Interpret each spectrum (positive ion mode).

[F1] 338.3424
69.0703 68 C5H9+
71.0856 36 C5H11+
81.0700 77 C6H9+
83.0854 126 C6H11+
95.0860 65 C7H11+
97.0650 49
97.1009 99 C7H13+
100.0759 52 C5H10NO+
107.0857 42 C8H11+
109.1005 56 C8H13+
111.1163 48 C8H15+
121.1008 59 C9H13+
135.1182 51
149.1328 49 C11H17+
303.3043 60 C22H39+
321.3154 182 C22H41O+
338.3417 999 C22H44NO+ (precursor)
ID: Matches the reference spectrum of FA 22:1 amide: C22H43NO, ion [M+H]+. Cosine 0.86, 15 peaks. It comes off at 17.7 min.

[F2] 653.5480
70.0649 183 C4H8N+
115.0865 999 C5H11N2O+
116.0706 303 C5H10NO2+
133.0972 55 C5H13N2O2+
159.0761 49 C6H11N2O3+
296.1942 72
323.2685 46 C19H35N2O2+
324.2538 96 C19H34NO3+
352.2845 52 C21H38NO3+
653.5467 756 C38H73N2O6+ (precursor)
ID: C38H73N2O6+; most likely C38H72N2O6 as [M+H]+. No structure assigned. Class: Carboxylic acids and derivatives. It comes off at 18.4 min.
Candidates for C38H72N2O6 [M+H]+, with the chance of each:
  CCCCCCCCCCCC(CC(=O)NC(CCCN)C(=O)O)OC(=O)CC(O)CCCCCCCC1CC1CCCCCC (in silico), p=10%
  CCCCCCCCCCCC(CC(=O)NC(CCCN)C(=O)O)OC(=O)C(O)CCCCCCCCC1CC1CCCCCC (in silico), p=5%
  not listed, p=85%

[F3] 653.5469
70.0648 206 C4H8N+
115.0864 999 C5H11N2O+
116.0707 262 C5H10NO2+
133.0970 85 C5H13N2O2+
159.0764 46 C6H11N2O3+
323.2693 48 C19H35N2O2+
324.2537 108 C19H34NO3+
352.2841 46 C21H38NO3+
653.5466 529 C38H73N2O6+ (precursor)
ID: C38H73N2O6+; most likely C38H72N2O6 as [M+H]+. No structure assigned. It comes off at 18.4 min.
Candidates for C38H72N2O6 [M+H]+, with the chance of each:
  CCCCCCCCCCCC(CC(=O)NC(CCCN)C(=O)O)OC(=O)CC(O)CCCCCCCC1CC1CCCCCC (in silico), p=10%
  CCCCCCCCCCCC(CC(=O)NC(CCCN)C(=O)O)OC(=O)C(O)CCCCCCCCC1CC1CCCCCC (in silico), p=5%
  not listed, p=85%

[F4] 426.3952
86.0603 118 C4H8NO+
338.3790 89
366.3732 999 C24H48NO+
367.3766 254
408.3840 347 C26H50NO2+
409.3867 78
426.3947 53 C26H52NO3+ (precursor)
ID: C26H52NO3+; most likely C26H51NO3 as [M+H]+. No structure assigned. It comes off at 18.5 min.
Candidates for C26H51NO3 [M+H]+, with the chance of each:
  CCCCCCCCCCCCCCCCCCCCCC(=O)C(CO)NC(C)=O (in silico), p=12%
  not listed, p=88%

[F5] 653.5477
70.0650 184 C4H8N+
115.0864 999 C5H11N2O+
116.0708 202 C5H10NO2+
116.0890 71
133.0973 68 C5H13N2O2+
159.0770 55 C6H11N2O3+
323.2692 47 C19H35N2O2+
324.2536 101 C19H34NO3+
352.2829 46 C21H38NO3+
653.5458 686 C38H73N2O6+ (precursor)
ID: C38H73N2O6+; most likely C38H72N2O6 as [M+H]+. No structure assigned. Class: Carboxylic acids and derivatives. It comes off at 18.6 min.
Candidates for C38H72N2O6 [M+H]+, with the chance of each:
  CCCCCCCCCCCC(CC(=O)NC(CCCN)C(=O)O)OC(=O)CC(O)CCCCCCCC1CC1CCCCCC (in silico), p=10%
  CCCCCCCCCCCC(CC(=O)NC(CCCN)C(=O)O)OC(=O)C(O)CCCCCCCCC1CC1CCCCCC (in silico), p=5%
  not listed, p=85%

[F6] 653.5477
70.0651 202 C4H8N+
115.0866 999 C5H11N2O+
116.0708 207 C5H10NO2+
116.0892 69
133.0977 72 C5H13N2O2+
305.2590 42 C19H33N2O+
323.2696 60 C19H35N2O2+
324.2542 121
352.2850 44 C21H38NO3+
653.5472 755 C38H73N2O6+ (precursor)
ID: C38H73N2O6+; most likely C38H72N2O6 as [M+H]+. No structure assigned. It comes off at 18.7 min.
Candidates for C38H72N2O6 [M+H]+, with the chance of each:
  CCCCCCCCCCCC(CC(=O)NC(CCCN)C(=O)O)OC(=O)CC(O)CCCCCCCC1CC1CCCCCC (in silico), p=10%
  CCCCCCCCCCCC(CC(=O)NC(CCCN)C(=O)O)OC(=O)C(O)CCCCCCCCC1CC1CCCCCC (in silico), p=5%
  not listed, p=85%

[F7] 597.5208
70.0647 277 C4H8N+
115.0862 999 C5H11N2O+
116.0703 254 C5H10NO2+
133.0968 84 C5H13N2O2+
351.3000 40 C21H39N2O2+
352.2841 58 C21H38NO3+
597.5193 939 C35H69N2O5+ (precursor)
ID: Ion formula C35H69N2O5+; adduct and structure open. It comes off at 18.7 min.

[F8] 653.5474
70.0648 201 C4H8N+
115.0864 999 C5H11N2O+
116.0710 255 C5H10NO2+
116.0900 69
133.0970 97 C5H13N2O2+
159.0771 80 C6H11N2O3+
305.2603 58
324.2533 105 C19H34NO3+
339.2886 89 C21H39O3+
352.2847 51 C21H38NO3+
603.5344 71
653.5441 768 C38H73N2O6+ (precursor)
ID: C38H73N2O6+; most likely C38H72N2O6 as [M+H]+. No structure assigned. It comes off at 18.9 min.
Candidates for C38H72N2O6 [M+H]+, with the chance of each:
  CCCCCCCCCCCC(CC(=O)NC(CCCN)C(=O)O)OC(=O)CC(O)CCCCCCCC1CC1CCCCCC (in silico), p=10%
  CCCCCCCCCCCC(CC(=O)NC(CCCN)C(=O)O)OC(=O)C(O)CCCCCCCCC1CC1CCCCCC (in silico), p=5%
  not listed, p=85%

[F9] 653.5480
70.0648 191 C4H8N+
115.0864 999 C5H11N2O+
116.0707 214 C5H10NO2+
116.0889 56
133.0969 70 C5H13N2O2+
323.2698 47 C19H35N2O2+
324.2548 143 C22H32N2+•
339.2892 127 C21H39O3+
341.2827 40 C24H37O+
603.5345 90
653.5463 647 C38H73N2O6+ (precursor)
ID: C38H73N2O6+; most likely C38H72N2O6 as [M+H]+. No structure assigned. Class: Carboxylic acids and derivatives. It comes off at 18.9 min.
Candidates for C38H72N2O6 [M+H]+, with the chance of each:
  CCCCCCCCCCCC(CC(=O)NC(CCCN)C(=O)O)OC(=O)CC(O)CCCCCCCC1CC1CCCCCC (in silico), p=10%
  CCCCCCCCCCCC(CC(=O)NC(CCCN)C(=O)O)OC(=O)C(O)CCCCCCCCC1CC1CCCCCC (in silico), p=5%
  not listed, p=85%

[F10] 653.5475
70.0649 187 C4H8N+
115.0863 999 C5H11N2O+
116.0706 215 C5H10NO2+
116.0886 50
133.0970 79 C5H13N2O2+
159.0769 49 C6H11N2O3+
323.2680 44 C19H35N2O2+
324.2535 82 C19H34NO3+
339.2902 74
341.2808 41
352.2843 59 C21H38NO3+
603.5372 42
653.5468 770 C38H73N2O6+ (precursor)
ID: C38H73N2O6+; most likely C38H72N2O6 as [M+H]+. No structure assigned. It comes off at 18.9 min.
Candidates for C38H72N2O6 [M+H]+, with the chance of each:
  CCCCCCCCCCCC(CC(=O)NC(CCCN)C(=O)O)OC(=O)CC(O)CCCCCCCC1CC1CCCCCC (in silico), p=10%
  CCCCCCCCCCCC(CC(=O)NC(CCCN)C(=O)O)OC(=O)C(O)CCCCCCCCC1CC1CCCCCC (in silico), p=5%
  not listed, p=85%

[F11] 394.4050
86.0595 214 C4H8NO+
124.1121 86 C8H14N+
136.0520 51
138.0492 36
366.4089 79 C25H52N+
394.4037 999 C26H52NO+ (precursor)
ID: Ion formula C26H52NO+; adduct and structure open. It comes off at 19.7 min.

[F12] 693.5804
70.0648 138 C4H8N+
115.0865 999 C5H11N2O+
116.0701 198 C5H10NO2+
133.0976 71 C5H13N2O2+
377.3144 60 C23H41N2O2+
378.3005 114 C23H40NO3+
693.5767 629 C41H77N2O6+ (precursor)
ID: C41H77N2O6+; most likely C41H76N2O6 as [M+H]+. No structure assigned. It comes off at 19.7 min.

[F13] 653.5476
70.0651 215 C4H8N+
105.0690 52 C8H9+
115.0864 999 C5H11N2O+
116.0706 213 C5H10NO2+
116.0891 94
133.0970 65 C5H13N2O2+
324.2532 76 C19H34NO3+
352.2853 52
653.5451 634 C38H73N2O6+ (precursor)
ID: C38H73N2O6+; most likely C38H72N2O6 as [M+H]+. No structure assigned. It comes off at 19.7 min.
Candidates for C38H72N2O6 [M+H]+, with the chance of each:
  CCCCCCCCCCCC(CC(=O)NC(CCCN)C(=O)O)OC(=O)CC(O)CCCCCCCC1CC1CCCCCC (in silico), p=10%
  CCCCCCCCCCCC(CC(=O)NC(CCCN)C(=O)O)OC(=O)C(O)CCCCCCCCC1CC1CCCCCC (in silico), p=5%
  not listed, p=85%

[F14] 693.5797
70.0647 168 C4H8N+
115.0865 999 C5H11N2O+
116.0707 227 C5H10NO2+
116.0894 73
133.0979 101 C5H13N2O2+
159.0762 55 C6H11N2O3+
359.3065 45
377.3171 63
378.3009 138
693.5765 685 C41H77N2O6+ (precursor)
ID: C41H77N2O6+; most likely C41H76N2O6 as [M+H]+. No structure assigned. It comes off at 19.8 min.

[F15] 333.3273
122.0835 57 C7H10N2+•
123.0915 564 C7H11N2+
124.0942 44
135.0922 28 C8H11N2+
136.1001 36
149.1076 33 C9H13N2+
318.3015 26
333.3265 999 C22H41N2+ (precursor)
ID: Ion formula C22H41N2+; adduct and structure open. It comes off at 19.8 min.
Candidates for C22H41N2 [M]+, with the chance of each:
  N,N-dimethyl-1-pentadecylpyridin-1-ium-4-amine, CCCCCCCCCCCCCCC[n+]1ccc(N(C)C)cc1, p=30%
  not listed, p=70%

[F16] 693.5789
70.0651 138 C4H8N+
115.0863 999 C5H11N2O+
116.0706 264 C5H10NO2+
116.0896 72
133.0971 65 C5H13N2O2+
159.0773 48
377.3173 71
378.3028 109 C26H38N2+•
395.3272 57 C23H43N2O3+
693.5773 746 C41H77N2O6+ (precursor)
ID: C41H77N2O6+; most likely C41H76N2O6 as [M+H]+. No structure assigned. It comes off at 19.8 min.

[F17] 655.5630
70.0649 164 C4H8N+
115.0860 999 C5H11N2O+
116.0700 289 C5H10NO2+
133.0966 87 C5H13N2O2+
159.0758 60 C6H11N2O3+
351.3002 45 C21H39N2O2+
352.2839 108 C21H38NO3+
653.5436 242
655.5602 454 C38H75N2O6+ (precursor)
ID: Ion formula C38H75N2O6+; adduct and structure open. It comes off at 19.9 min.

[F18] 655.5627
70.0650 242 C4H8N+
115.0864 999 C5H11N2O+
116.0704 209 C5H10NO2+
133.0961 73 C5H13N2O2+
159.0769 61 C6H11N2O3+
351.3008 52 C21H39N2O2+
352.2856 90
369.3104 42 C21H41N2O3+
653.5441 136
655.5616 584 C38H75N2O6+ (precursor)
ID: C38H75N2O6+; most likely C38H74N2O6 as [M+H]+. No structure assigned. It comes off at 20.0 min.
Candidates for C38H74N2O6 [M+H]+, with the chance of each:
  CC(C)CCCCCCCCCCCC(O)CC(=O)OC(CCCCCCCCCCC(C)C)CC(=O)NC(CCCN)C(=O)O (in silico), p=7%
  CC(C)CCCCCCCCCCCC(O)CC(=O)NCCCC(NC(=O)CC(O)CCCCCCCCCCC(C)C)C(=O)O (in silico), p=4%
  not listed, p=89%

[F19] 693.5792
70.0649 159 C4H8N+
84.0803 124 C5H10N+
115.0865 999 C5H11N2O+
116.0705 267 C5H10NO2+
116.0896 76
129.1023 190 C6H13N2O+
130.0859 76 C6H12NO2+
133.0973 107 C5H13N2O2+
147.1126 82 C6H15N2O2+
377.3156 68 C23H41N2O2+
378.3027 127 C26H38N2+•
379.3023 43
383.3272 80 C22H43N2O3+
693.5780 705 C41H77N2O6+ (precursor)
ID: C41H77N2O6+; most likely C41H76N2O6 as [M+H]+. No structure assigned. It comes off at 20.0 min.

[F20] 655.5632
70.0648 204 C4H8N+
115.0866 999 C5H11N2O+
116.0705 231 C5H10NO2+
133.0972 80 C5H13N2O2+
159.0777 57
352.2855 71
369.3119 46
653.5472 103
655.5642 536 C38H75N2O6+ (precursor)
ID: C38H75N2O6+; most likely C38H74N2O6 as [M+H]+. No structure assigned. It comes off at 20.0 min.
Candidates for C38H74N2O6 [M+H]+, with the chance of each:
  CC(C)CCCCCCCCCCCC(O)CC(=O)OC(CCCCCCCCCCC(C)C)CC(=O)NC(CCCN)C(=O)O (in silico), p=7%
  CC(C)CCCCCCCCCCCC(O)CC(=O)NCCCC(NC(=O)CC(O)CCCCCCCCCCC(C)C)C(=O)O (in silico), p=4%
  not listed, p=89%

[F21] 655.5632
70.0649 189 C4H8N+
115.0866 999 C5H11N2O+
116.0707 191 C5H10NO2+
133.0968 49 C5H13N2O2+
141.0655 45 C6H9N2O2+
159.0760 63 C6H11N2O3+
351.3006 55 C21H39N2O2+
352.2844 103 C21H38NO3+
596.3845 59
655.5610 700 C38H75N2O6+ (precursor)
ID: C38H75N2O6+; most likely C38H74N2O6 as [M+H]+. No structure assigned. Class: Carboxylic acids and derivatives. It comes off at 20.2 min.
Candidates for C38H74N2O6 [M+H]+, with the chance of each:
  CC(C)CCCCCCCCCCCC(CC(=O)NC(CCCN)C(=O)O)OC(=O)CC(O)CCCCCCCCCCC(C)C (in silico), p=9%
  CC(C)CCCCCCCCCCCC(O)CC(=O)NC(CCCNC(=O)CC(O)CCCCCCCCCCC(C)C)C(=O)O (in silico), p=3%
  not listed, p=88%

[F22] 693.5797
70.0649 152 C4H8N+
84.0805 157 C5H10N+
115.0863 999 C5H11N2O+
116.0709 249 C5H10NO2+
129.1021 235 C6H13N2O+
130.0863 145 C6H12NO2+
133.0973 98 C5H13N2O2+
147.1126 130 C6H15N2O2+
159.0775 65
377.3187 77 C28H41+
378.2990 135 C23H40NO3+
383.3255 142 C22H43N2O3+
395.3247 55
693.5782 734 C41H77N2O6+ (precursor)
ID: C41H77N2O6+; most likely C41H76N2O6 as [M+H]+. No structure assigned. It comes off at 20.2 min.

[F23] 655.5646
70.0649 262 C4H8N+
115.0864 999 C5H11N2O+
116.0703 288 C5H10NO2+
133.0966 94 C5H13N2O2+
159.0758 45 C6H11N2O3+
352.2874 87
369.3096 53 C21H41N2O3+
655.5627 661 C38H75N2O6+ (precursor)
ID: C38H75N2O6+; most likely C38H74N2O6 as [M+H]+. No structure assigned. Class: Carboxylic acids and derivatives. It comes off at 20.2 min.
Candidates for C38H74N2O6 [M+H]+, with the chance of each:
  CC(C)CCCCCCCCCCCC(O)CC(=O)OC(CCCCCCCCCCC(C)C)CC(=O)NC(CCCN)C(=O)O (in silico), p=7%
  CC(C)CCCCCCCCCCCC(O)CC(=O)NCCCC(NC(=O)CC(O)CCCCCCCCCCC(C)C)C(=O)O (in silico), p=4%
  not listed, p=89%

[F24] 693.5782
70.0649 172 C4H8N+
84.0804 181 C5H10N+
95.0858 44 C7H11+
115.0863 999 C5H11N2O+
116.0706 235 C5H10NO2+
129.1017 228 C6H13N2O+
130.0864 157 C6H12NO2+
133.0975 102 C5H13N2O2+
147.1126 109 C6H15N2O2+
159.0762 61 C6H11N2O3+
359.3051 47 C23H39N2O+
378.3002 92 C23H40NO3+
383.3274 99 C22H43N2O3+
693.5786 575 C41H77N2O6+ (precursor)
ID: C41H77N2O6+; most likely C41H76N2O6 as [M+H]+. No structure assigned. It comes off at 20.3 min.

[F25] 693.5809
70.0645 248 C4H8N+
84.0811 220 C5H10N+
115.0862 999 C5H11N2O+
116.0708 241 C5H10NO2+
129.1014 233 C6H13N2O+
130.0853 121 C6H12NO2+
133.0972 86 C5H13N2O2+
147.1120 118 C6H15N2O2+
159.0751 51
378.3010 78
383.3250 121 C22H43N2O3+
693.5768 680 C41H77N2O6+ (precursor)
ID: C41H77N2O6+; most likely C41H76N2O6 as [M+H]+. No structure assigned. It comes off at 20.3 min.

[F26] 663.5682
70.0648 213 C4H8N+
115.0863 999 C5H11N2O+
116.0704 224 C5H10NO2+
133.0973 74 C5H13N2O2+
159.0762 61 C6H11N2O3+
351.3006 79 C21H39N2O2+
352.2851 163 C21H38NO3+
369.3131 52
663.5657 84 C40H75N2O5+ (precursor)
ID: Ion formula C40H75N2O5+; adduct and structure open. It comes off at 20.6 min.

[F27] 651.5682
70.0648 207 C4H8N+
115.0865 999 C5H11N2O+
116.0707 190 C5H10NO2+
116.0891 63
133.0976 80 C5H13N2O2+
351.3033 53 C26H39+
352.2852 91 C21H38NO3+
369.3111 43 C21H41N2O3+
651.5669 469 C39H75N2O5+ (precursor)
ID: C39H75N2O5+; most likely C39H74N2O5 as [M+H]+. No structure assigned. It comes off at 20.9 min.
Candidates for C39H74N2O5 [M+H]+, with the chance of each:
  CCCCCCCCC=CCCCCCCCC(=O)OC(CCCCCCCCCCCCC)CC(=O)NC(CCCN)C(=O)O (in silico), p=9%
  CCCCCCCCC=CCCCCCCCC(=O)OC(CCCCCCCC)CCCCCCC(=O)NC(CCCN)C(=O)O, p=7%
  not listed, p=84%

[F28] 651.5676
70.0650 214 C4H8N+
115.0866 999 C5H11N2O+
116.0707 233 C5H10NO2+
116.0889 53
133.0975 85 C5H13N2O2+
237.2221 45
333.2920 43
351.3006 46 C21H39N2O2+
352.2868 102 C24H36N2+•
369.3116 51 C21H41N2O3+
651.5672 494 C39H75N2O5+ (precursor)
ID: C39H75N2O5+; most likely C39H74N2O5 as [M+H]+. No structure assigned. It comes off at 21.1 min.
Candidates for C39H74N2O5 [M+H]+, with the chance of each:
  CCCCCCCCC=CCCCCCCCC(=O)OC(CCCCCCCCCCCCC)CC(=O)NC(CCCN)C(=O)O (in silico), p=12%
  CCCCCCCCC=CCCCCCCCC(=O)OC(CCCCCCCC)CCCCCCC(=O)NC(CCCN)C(=O)O, p=8%
  CCCCCCC=CCCCCCCCC(=O)OC(CCCCCCCCC)CCCCCCCC(=O)NC(CCCN)C(=O)O, p=5%
  not listed, p=75%

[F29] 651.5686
70.0653 247 C4H8N+
115.0868 999 C5H11N2O+
116.0708 210 C5H10NO2+
116.0891 55
133.0979 81
159.0769 46 C6H11N2O3+
237.2229 42
351.3022 46
352.2862 98
369.3125 47
651.5677 514 C39H75N2O5+ (precursor)
ID: C39H75N2O5+; most likely C39H74N2O5 as [M+H]+. No structure assigned. Class: Carboxylic acids and derivatives. It comes off at 21.4 min.
Candidates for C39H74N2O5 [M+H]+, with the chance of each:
  CCCCCCCCC=CCCCCCCCC(=O)OC(CCCCCCCCCCCCC)CC(=O)NC(CCCN)C(=O)O (in silico), p=12%
  CCCCCCCCC=CCCCCCCCC(=O)OC(CCCCCCCC)CCCCCCC(=O)NC(CCCN)C(=O)O, p=8%
  CCCCCCC=CCCCCCCCC(=O)OC(CCCCCCCCC)CCCCCCCC(=O)NC(CCCN)C(=O)O, p=5%
  not listed, p=75%

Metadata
Organism: Burkholderia
Mass spectrometer: impact
Sample metadata: medium: LB; strain: Burkholderia cenocepacia K56-2; genotype: wild type; extract: ethyl acetate
Project: Burkholderia trimethoprim LB
MassIVE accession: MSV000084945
